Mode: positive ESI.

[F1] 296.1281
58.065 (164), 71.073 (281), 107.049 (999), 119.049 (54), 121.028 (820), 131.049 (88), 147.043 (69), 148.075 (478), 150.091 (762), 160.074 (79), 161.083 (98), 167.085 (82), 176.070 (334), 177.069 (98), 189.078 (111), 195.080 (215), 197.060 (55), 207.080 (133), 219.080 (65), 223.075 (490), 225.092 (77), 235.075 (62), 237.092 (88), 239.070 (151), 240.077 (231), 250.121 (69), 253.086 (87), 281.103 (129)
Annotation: Ion formula probably C18H18NO3+. Retention time: 207 s.
Fragment ions: 281.103 C17H15NO3+• | 253.086 C16H13O3+ (C2H5N lost) | 250.121 C17H16NO+ (CH2O2 lost) | 240.077 C15H12O3+• | 239.070 C15H11O3+ (C3H7N lost) | 235.075 C16H11O2+ (C2H7NO lost) | 223.075 C15H11O2+ (C3H7NO lost) | 219.080 C16H11O+ (C2H7NO2 lost) | 207.080 C15H11O+ (C3H7NO2 lost) | 197.060 C13H9O2+ (C5H9NO lost) | 195.080 C14H11O+ (C4H7NO2 lost) | 189.078 C11H11NO2+• | 177.069 C14H9+ (C4H9NO3 lost) | 176.070 C10H10NO2+ (C8H8O lost) | 167.085 C13H11+ (C5H7NO3 lost) | 160.074 C10H10NO+ (C8H8O2 lost) | 150.091 C9H12NO+ (C9H6O2 lost) | 148.075 C9H10NO+ (C9H8O2 lost) | 147.043 C9H7O2+ (C9H11NO lost) | 131.049 C9H7O+ (C9H11NO2 lost) | 121.028 C7H5O2+ (C11H13NO lost) | 119.049 C8H7O+ (C10H11NO2 lost) | 107.049 C7H7O+ (C11H11NO2 lost) | 58.065 C3H8N+

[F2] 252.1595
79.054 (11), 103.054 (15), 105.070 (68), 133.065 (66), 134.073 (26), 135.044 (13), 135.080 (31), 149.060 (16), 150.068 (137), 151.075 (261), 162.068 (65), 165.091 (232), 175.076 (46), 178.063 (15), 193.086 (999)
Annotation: Composition C14H22NO3+; not identified further. Retention time: 208 s.
Fragment ions: 193.086 C11H13O3+ (C3H9N lost) | 175.076 C11H11O2+ (C3H11NO lost) | 165.091 C10H13O2+ (C4H9NO lost) | 151.075 C9H11O2+ (C5H11NO lost) | 150.068 C9H10O2+• | 133.065 C9H9O+ (C5H13NO2 lost) | 105.070 C8H9+ (C6H13NO3 lost)

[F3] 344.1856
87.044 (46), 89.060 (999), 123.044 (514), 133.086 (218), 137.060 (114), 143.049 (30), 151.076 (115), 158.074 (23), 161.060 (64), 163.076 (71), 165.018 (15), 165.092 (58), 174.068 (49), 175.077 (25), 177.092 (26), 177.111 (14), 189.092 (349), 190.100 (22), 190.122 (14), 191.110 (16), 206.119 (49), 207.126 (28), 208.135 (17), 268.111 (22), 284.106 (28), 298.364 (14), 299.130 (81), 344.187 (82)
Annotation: No annotation. Retention time: 210 s.

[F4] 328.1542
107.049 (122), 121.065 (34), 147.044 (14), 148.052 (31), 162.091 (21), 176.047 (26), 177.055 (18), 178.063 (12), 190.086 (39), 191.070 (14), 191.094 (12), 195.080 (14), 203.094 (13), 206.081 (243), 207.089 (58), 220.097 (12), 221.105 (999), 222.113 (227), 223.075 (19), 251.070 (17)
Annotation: Composition C19H22NO4+; not identified further. Retention time: 213 s.
Fragment ions: 222.113 C12H16NO3+ (C7H6O lost) | 221.105 C12H15NO3+• | 206.081 C11H12NO3+ (C8H10O lost) | 107.049 C7H7O+

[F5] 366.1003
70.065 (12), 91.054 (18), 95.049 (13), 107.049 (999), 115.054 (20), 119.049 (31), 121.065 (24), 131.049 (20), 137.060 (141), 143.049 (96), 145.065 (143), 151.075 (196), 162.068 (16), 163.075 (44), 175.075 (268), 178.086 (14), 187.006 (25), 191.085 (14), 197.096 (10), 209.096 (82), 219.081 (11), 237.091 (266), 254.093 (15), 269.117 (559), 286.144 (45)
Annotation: Composition C17H20NO6S+; not identified further. Retention time: 215 s.
Fragment ions: 286.144 C17H20NO3+ (SO3 lost) | 269.117 C17H17O3+ (H3NO3S lost) | 237.091 C16H13O2+ (CH7NO4S lost) | 209.096 C15H13O+ (C2H7NO5S lost) | 175.075 C11H11O2+ (C6H9NO4S lost) | 163.075 C10H11O2+ | 151.075 C9H11O2+ | 145.065 C10H9O+ | 143.049 C10H7O+ | 137.060 C8H9O2+ | 107.049 C7H7O+

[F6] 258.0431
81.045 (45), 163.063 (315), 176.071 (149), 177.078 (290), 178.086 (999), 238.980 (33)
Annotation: C10H12NO5S+; most likely C10H11NO5S as [M+H]+. No structure assigned. Retention time: 216 s.
Fragment ions: 178.086 C10H12NO2+ (SO3 lost) | 177.078 C10H11NO2+• | 176.071 C10H10NO2+ (H2O3S lost) | 163.063 C9H9NO2+•

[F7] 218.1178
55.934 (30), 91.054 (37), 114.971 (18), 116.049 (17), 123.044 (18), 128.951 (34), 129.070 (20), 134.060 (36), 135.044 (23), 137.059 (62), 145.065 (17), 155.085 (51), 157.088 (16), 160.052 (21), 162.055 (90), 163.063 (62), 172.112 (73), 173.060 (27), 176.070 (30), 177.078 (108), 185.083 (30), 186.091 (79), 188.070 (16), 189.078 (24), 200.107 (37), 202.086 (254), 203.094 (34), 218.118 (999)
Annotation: Composition C13H16NO2+; not identified further. Retention time: 217 s.
Fragment ions: 218.118 C13H16NO2+ precursor | 203.094 C12H13NO2+• | 202.086 C12H12NO2+ (CH4 lost) | 200.107 C13H14NO+ (H2O lost) | 188.070 C11H10NO2+ (C2H6 lost) | 186.091 C12H12NO+ (CH4O lost) | 185.083 C12H11NO+• | 177.078 C10H11NO2+• | 176.070 C10H10NO2+ (C3H6 lost) | 173.060 C11H9O2+ (C2H7N lost) | 172.112 C12H14N+ (CH2O2 lost) | 163.063 C9H9NO2+• | 162.055 C9H8NO2+ (C4H8 lost) | 155.085 C12H11+ (CH5NO2 lost) | 145.065 C10H9O+ (C3H7NO lost) | 137.059 C8H9O2+ (C5H7N lost) | 135.044 C8H7O2+ (C5H9N lost) | 134.060 C8H8NO+ (C5H8O lost) | 129.070 C10H9+ (C3H7NO2 lost) | 123.044 C7H7O2+ (C6H9N lost) | 116.049 C8H6N+ (C5H10O2 lost) | 91.054 C7H7+ (C6H9NO2 lost)

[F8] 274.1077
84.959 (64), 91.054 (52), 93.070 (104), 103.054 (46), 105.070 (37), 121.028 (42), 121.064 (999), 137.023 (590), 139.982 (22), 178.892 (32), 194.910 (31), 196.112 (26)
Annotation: Composition C15H16NO4+; not identified further. Retention time: 218 s.
Fragment ions: 137.023 C7H5O3+ (C8H11NO lost) | 121.064 C8H9O+ (C7H7NO3 lost) | 121.028 C7H5O2+ (C8H11NO2 lost) | 103.054 C8H7+ (C7H9NO4 lost) | 93.070 C7H9+ (C8H7NO4 lost) | 91.054 C7H7+ (C8H9NO4 lost)

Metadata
Sample origin: Piper fimbriulatum
Study design: Test dataset for a metabolomics workshop on feature-based molecular networking. Extracts of three Piper species were analysed by untargeted LC-MS/MS with blanks and system suitability runs.
Sample metadata: method: Orbitrap ID-X, LC-MS/MS
Project: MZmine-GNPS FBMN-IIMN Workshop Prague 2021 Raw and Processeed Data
